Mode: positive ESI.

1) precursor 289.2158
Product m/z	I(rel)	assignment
79.0544	7	C6H7+
81.0701	10	C6H9+
91.0543	22	C7H7+
93.0700	6	C7H9+
95.0855	11	C7H11+
105.0699	28	C8H9+
107.0854	8	C8H11+
109.1014	7	C8H13+
117.0698	9	C9H9+
119.0856	46	C9H11+
131.0857	12	C10H11+
133.1013	29	C10H13+
145.1011	18	C11H13+
147.1170	25	C11H15+
157.1017	6	C12H13+
159.1170	23	C12H15+
161.1322	10	C12H17+
173.1326	13	C13H17+
183.1168	7
239.1795	10	C18H23+ loss of CH6O2
257.1893	12	C18H25O+ loss of CH4O
289.2160	100	C19H29O2+ (precursor)
ID: Ion formula C19H29O2+; adduct and structure open. tR 5.2 min.

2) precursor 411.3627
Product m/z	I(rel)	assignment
81.0702	4	C6H9+
83.0857	4
85.1013	4
95.0858	10	C7H11+
97.1010	4
109.1013	5	C8H13+
121.0648	100	C8H9O+
123.1169	4	C9H15+
135.0808	4	C9H11O+
147.0807	10	C10H11O+
149.1324	2
151.1488	3
161.0960	5	C11H13O+
165.1625	2
179.1805	3
229.1591	2
411.3635	10	C29H47O+ (precursor)
ID: Ion formula C29H47O+; adduct and structure open. tR 7.1 min.

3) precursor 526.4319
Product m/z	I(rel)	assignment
85.1013	16	C6H13+
87.0443	3
89.0598	100
133.0859	61
177.1113	23
211.2621	2
213.2114	2
221.1404	2
239.1479	2
283.1737	3
327.2016	14	C14H31O8+
506.8203	2
509.4037	12	C27H57O8+ loss of NH3
516.7099	3
ID: Likely formula C27H56O8 ([M+NH4]+, ion C27H60NO8+). Class: Organooxygen compounds. tR 5.6 min.
Candidates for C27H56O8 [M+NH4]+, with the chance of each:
- CCCCCCCCCCCCCOCCOCCOCCOCCOCCOCCOCCO, p=19%
- CCCCCCCCCCCC(C)OCCOCCOCCOCCOCCOCCOCCO (in silico), p=10%
- something else, p=71%

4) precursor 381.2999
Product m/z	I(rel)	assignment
81.0701	4
95.0855	11	C7H11+
99.0805	12	C6H11O+
107.0855	10	C8H11+
109.1013	9	C8H13+
119.0856	8	C9H11+
123.0803	16	C8H11O+
133.1012	11	C10H13+
135.1167	5	C10H15+
145.1010	4	C11H13+
153.1281	4
161.1319	4	C12H17+
175.1480	4
179.1430	31	C12H19O+
251.1996	21	C16H27O2+
293.2110	11	C18H29O3+ loss of C5H12O
303.2674	18	C21H35O+ loss of C2H6O3
321.2782	4
331.2633	60	C22H35O2+ loss of CH6O2
349.2335	4
349.2739	100	C22H37O3+ loss of CH4O
363.2892	48	C23H39O3+ loss of H2O
ID: Ion formula C23H41O4+; adduct and structure open. tR 5.5 min.

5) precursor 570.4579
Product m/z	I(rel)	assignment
85.1014	9	C6H13+
89.0598	100	C4H9O2+
95.0861	4	C7H11+
117.0913	5	C6H13O2+
133.0859	62	C6H13O3+
177.1123	20	C8H17O4+
212.9755	4
259.7846	4
371.2275	8	C16H35O9+
ID: Likely formula C29H60O9 ([M+NH4]+, ion C29H64NO9+). Class: Organooxygen compounds. tR 5.6 min.
Candidates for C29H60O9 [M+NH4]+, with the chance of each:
- CCCCCCCCCCCC(C)OCCOCCOCCOCCOCCOCCOCCOCCO, p=26%
- CCCCCCCCCCCCCOCCOCCOCCOCCOCCOCCOCCOCCO, p=14%
- CCCCCCCCCCC(CC)OCCOCCOCCOCCOCCOCCOCCOCCO (in silico), p=4%
- CCCCCCC(CCCCCC)OCCOCCOCCOCCOCCOCCOCCOCCO (in silico), p=3%
- something else, p=53%

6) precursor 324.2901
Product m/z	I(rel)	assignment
81.0700	40	C6H9+
83.0857	63	C6H11+
91.0544	13	C7H7+
95.0854	13	C7H11+
97.1015	22	C7H13+
105.0702	21	C8H9+
107.0858	100	C8H11+
111.1172	13	C8H15+
119.0858	21	C9H11+
125.0963	19	C8H13O+
133.1013	14	C10H13+
145.1011	19	C11H13+
147.1167	15	C11H15+
159.1168	19	C12H15+
161.1328	13	C12H17+
161.1884	11
173.1323	10	C13H17+
203.1275	12
257.1897	13
275.1996	19
282.3146	46
289.2159	19
ID: Ion formula C20H38NO2+; adduct and structure open. tR 5.4 min.
Candidates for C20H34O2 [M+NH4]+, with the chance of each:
- mestanolone m, CC12CCC(O)CC1CCC1C2CCC2(C)C1CCC2(C)O, p=11%
- something else, p=89%

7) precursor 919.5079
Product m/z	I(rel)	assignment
79.0545	2
81.0700	4
83.0858	3
95.0857	3
134.9818	48	CH5NaO4P+
337.2736	21	C21H37O3+
359.2560	6	C21H36NaO3+
471.2486	100	C22H41NaO7P+
846.5821	2
ID: Ion formula C44H82NaO14P2+; adduct and structure open. tR 5.2 min.

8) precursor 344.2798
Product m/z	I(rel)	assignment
79.0545	23	C6H7+
81.0702	46	C6H9+
83.0857	29	C6H11+
93.0699	47	C7H9+
95.0856	37	C7H11+
97.1013	50	C7H13+
99.0805	48	C6H11O+
107.0855	39	C8H11+
109.1015	33	C8H13+
121.1017	29	C9H13+
125.0962	62	C8H13O+
133.1011	19	C10H13+
135.0806	19	C9H11O+
135.1169	21	C10H15+
147.1166	19	C11H15+
155.1069	19	C9H15O2+
161.1325	26	C12H17+
173.1175	38	C9H17O3+
203.1278	55	C10H19O4+
259.2058	29	C18H27O+ loss of CH11NO3
277.2163	100	C18H29O2+ loss of CH9NO2
309.2421	26	C19H33O3+ loss of H2O + NH3
ID: Ion formula C19H38NO4+; adduct and structure open. Class: Fatty Acyls. tR 5.2 min.

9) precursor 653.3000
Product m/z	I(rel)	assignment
487.2124	3
501.2270	9
515.2056	3
517.2604	4
519.2385	2
529.2238	8	C32H33O7+
533.2535	7
547.2333	5	C33H31N4O4+
549.2562	4
561.2499	100	C34H33N4O4+ loss of C3H8O3
565.2813	5	C34H37N4O4+ loss of C3H4O3
566.2518	7
589.2445	25	C35H33N4O5+ loss of C2H8O2
593.2375	2
607.2488	2
621.2715	85	C36H37N4O6+ loss of CH4O
635.2496	10
ID: Likely formula C37H40N4O7 ([M+H]+, ion C37H41N4O7+). Class: Tetrapyrroles and derivatives. tR 5.6 min.
Candidates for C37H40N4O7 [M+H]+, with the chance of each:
- C=Cc1c2[nH]c(c1C)C=C1N=C(C(=C(O)C(=O)OC)C3=NC(=CC4=NC(=C2)C(C)=C4CC)C(C)=C3C(=O)OC)C(CCC(=O)OC)C1C, p=20%
- C=Cc1c(C)c2cc3nc(c4c5nc(cc6[nH]c(cc1[nH]2)c(C)c6CC)C(C)=C5C(=O)OC4(OC)C(=O)OC)C(CCC(=O)OC)C3C, p=12%
- C=CC1=C(C)C2=NC1=Cc1[nH]c(c(CC)c1C)C=C1N=C(C(C(=O)OC)=C1C)C(C(=O)OC)=C1N=C(C2=CO)C(C)C1CCC(=O)OC, p=8%
- C=CC1=C(C)C2=NC1=CC1=NC(=C(CC)C1=CO)C=C1N=C(C(CC(=O)OC)=C3NC(=C2)C(C)C3CCC(=O)OC)C(C(=O)OC)=C1C, p=8%
- something else, p=52%

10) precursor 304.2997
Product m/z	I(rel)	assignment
91.0543	41	C7H7+
212.2373	22	C14H30N+ loss of C7H8
304.2996	100	C21H38N+ (precursor)
ID: Ion formula C21H38N+; adduct and structure open. Class: Benzene and substituted derivatives. tR 5.2 min.

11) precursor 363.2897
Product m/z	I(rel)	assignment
81.0700	8	C6H9+
95.0855	5	C7H11+
107.0858	2	C8H11+
109.1018	3	C8H13+
121.1012	2	C9H13+
123.0804	28	C8H11O+
147.1167	3	C11H15+
179.1431	44	C12H19O+
182.9642	2
221.9476	2
229.0990	2
307.2266	13	C19H31O3+ loss of C4H8
331.2638	5	C22H35O2+ loss of CH4O
363.2899	100	C23H39O3+ (precursor)
ID: Ion formula C23H39O3+; adduct and structure open. Class: Fatty Acyls. tR 5.7 min.

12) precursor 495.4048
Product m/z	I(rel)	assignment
83.0859	6	C6H11+
85.1011	4	C6H13+
97.1014	5	C7H13+
109.1009	4	C8H13+
127.0753	29	C7H11O2+
137.0959	5	C9H13O+
139.0755	64	C8H11O2+
145.0490	3
177.0907	5	C11H13O2+
347.3313	22	C24H43O+
417.3715	16	C28H49O2+ loss of C2H6O3
445.3687	31	C29H49O3+ loss of CH6O2
477.3933	100	C30H53O4+ loss of H2O
ID: Likely formula C30H54O5 ([M+H]+, ion C30H55O5+). tR 6.0 min.

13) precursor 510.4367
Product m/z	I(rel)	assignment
85.1014	12	C6H13+
86.0966	3
89.0598	100
97.1013	3
132.1026	2
133.0860	54
177.1121	13
283.1750	22	C12H27O7+
493.4110	20	C27H57O7+ loss of NH3
ID: Likely formula C27H56O7 ([M+NH4]+, ion C27H60NO7+). Class: Organooxygen compounds. tR 5.8 min.
Candidates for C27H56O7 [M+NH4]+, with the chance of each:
- CCCCCCCCCCCCCCCOCCOCCOCCOCCOCCOCCO, p=50%
- something else, p=50%

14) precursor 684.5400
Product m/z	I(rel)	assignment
81.9887	5
95.0857	8	C7H11+
109.1017	8	C8H13+
119.0856	24	C9H11+
137.0598	43	C8H9O2+
159.8357	7
203.1795	9	C15H23+
231.1737	8	C16H23O+
249.1842	8	C16H25O2+
250.8784	6
277.1797	100	C17H25O3+
295.1904	24	C17H27O4+
313.2740	29	C19H37O3+
351.2175	39	C20H31O5+
418.5039	7
589.4474	65	C36H61O6+ loss of C3H13NO2
ID: Likely formula C39H70O8 ([M+NH4]+, ion C39H74NO8+). tR 6.2 min.
Candidates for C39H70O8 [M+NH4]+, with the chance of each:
- CCCCCCCCCCCCCCCC(=O)OCC(CO)OC(=O)CCCCCCC1C(=O)CC(O)C1C=CC(O)CCCCC, p=5%
- CCCCCCCCCCCCCCC(OCOC)C1CCC(C2CCC(CCCCCC(CC3=CC(C)OC3=O)OCOC)O2)O1, p=4%
- CCCCCCCCCCCCCCC(O)C1CCC(C(O)CCCCC(O)CCCCCC(CC2=CC(C)OC2=O)OC(C)=O)O1, p=4%
- something else, p=87%

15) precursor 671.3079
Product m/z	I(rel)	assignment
453.2303	10
477.2260	2
497.2569	4
502.2333	2	C29H32N3O5+
512.2798	4	C33H38NO4+
525.2496	4	C31H33N4O4+
533.2556	3
540.2736	23	C34H38NO5+
545.2548	7
551.2639	4
561.2490	4
563.2660	6
564.2368	3
579.2577	3	C31H37N3O8+•
589.2448	13	C35H33N4O5+ loss of C2H10O3
593.2745	3	C35H37N4O5+ loss of C2H6O3
596.2638	3	C36H38NO7+ loss of CH5N3O
607.2563	5	C35H35N4O6+ loss of C2H8O2
611.2896	8
621.2697	3	C36H37N4O6+ loss of CH6O2
639.2820	20	C36H39N4O7+ loss of CH4O
671.3079	100	C37H43N4O8+ (precursor)
ID: Likely formula C37H42N4O8 ([M+H]+, ion C37H43N4O8+). Class: Tetrapyrroles and derivatives. tR 5.5 min.
Candidates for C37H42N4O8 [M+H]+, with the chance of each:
- CCC1c2cc3[nH]c(c(C(=O)C(=O)OC)c4nc(cc5[nH]c(cc(n2)C1C)c(C(C)=O)c5C)C(C)C4CCC(=O)OC)c(C(=O)OC)c3C, p=10%
- something else, p=90%

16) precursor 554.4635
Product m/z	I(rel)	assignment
83.0859	3
85.1014	14	C6H13+
89.0598	100
97.1012	5	C7H13+
117.0908	3
133.0860	58
177.1125	18
299.2946	3
327.2031	10
519.3839	3
537.4375	10	C29H61O8+ loss of NH3
ID: Likely formula C29H60O8 ([M+NH4]+, ion C29H64NO8+). Class: Organooxygen compounds. tR 5.8 min.
Candidates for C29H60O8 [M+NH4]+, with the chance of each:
- CCCCCCCCCCCCCCCOCCOCCOCCOCCOCCOCCOCCO, p=48%
- something else, p=52%

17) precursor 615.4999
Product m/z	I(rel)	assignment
81.0699	37	C6H9+
93.0700	9	C7H9+
95.0855	30	C7H11+
105.0699	8	C8H9+
107.0854	23	C8H11+
109.1012	25	C8H13+
119.0854	11	C9H11+
121.1012	21	C9H13+
123.1171	9	C9H15+
135.1166	24	C10H15+
145.1015	8	C11H13+
147.1168	18	C11H15+
149.1328	7	C11H17+
159.1170	19	C12H15+
161.1326	9	C12H17+
173.1332	9	C13H17+
259.2059	7	C18H27O+
261.2216	8	C18H29O+
335.2602	18
337.2732	24	C21H37O3+
597.4835	9
615.4999	100	C39H67O5+ (precursor)
ID: Likely formula C39H66O5 ([M+H]+, ion C39H67O5+). Class: Glycerolipids. tR 6.3 min.

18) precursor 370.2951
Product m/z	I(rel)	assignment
81.0702	55	C6H9+
85.1013	20	C6H13+
89.0598	22
93.0698	43	C7H9+
95.0855	55	C7H11+
107.0854	28	C8H11+
109.1012	37	C8H13+
119.0856	28	C9H11+
121.0646	53	C8H9O+
121.1012	48	C9H13+
123.1168	22	C9H15+
133.0859	21
133.1014	20	C10H13+
135.1169	36	C10H15+
149.1325	31	C11H17+
163.1480	30	C12H19+
165.0910	35	C10H13O2+
173.1324	27	C13H17+
227.1284	87	C12H19O4+
243.2108	29	C18H27+
261.2216	100	C18H29O+
328.0819	44
ID: Likely formula C21H36O4 ([M+NH4]+, ion C21H40NO4+). tR 5.4 min.

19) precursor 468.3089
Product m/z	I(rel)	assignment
81.0700	6	C6H9+
83.0857	8	C6H11+
93.0701	3
95.0856	9	C7H11+
97.1013	6	C7H13+
107.0856	3
109.1013	7	C8H13+
111.1168	3
112.9998	14	CH6O4P+
121.1013	5	C9H13+
135.1169	6	C10H15+
149.1328	3
169.0261	41	C4H10O5P+
265.2520	4	C18H33O+
311.2940	3
339.2896	100	C21H39O3+
368.3524	5
ID: Likely formula C22H43O7P ([M+NH4]+, ion C22H47NO7P+). Class: Glycerophospholipids. tR 5.4 min.
Candidates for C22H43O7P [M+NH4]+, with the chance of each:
- CCCCCCCCC=CCCCCCCCC(=O)OCC(O)COP(=O)(O)OC, p=49%
- CCCCCCCCC=CCCCCCCCC(=O)OC(CO)COP(=O)(O)OC, p=7%
- something else, p=44%

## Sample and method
Organism or sample type: Cucumis melo
MS platform: q-exactive
Study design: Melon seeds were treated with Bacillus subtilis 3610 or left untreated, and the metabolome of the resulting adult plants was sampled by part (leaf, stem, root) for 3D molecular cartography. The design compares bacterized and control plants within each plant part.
Material: stem
Treatment: untreated seeds (control)
Time: 45 days plant
Study: Bacterized plants 2 - control and 3610
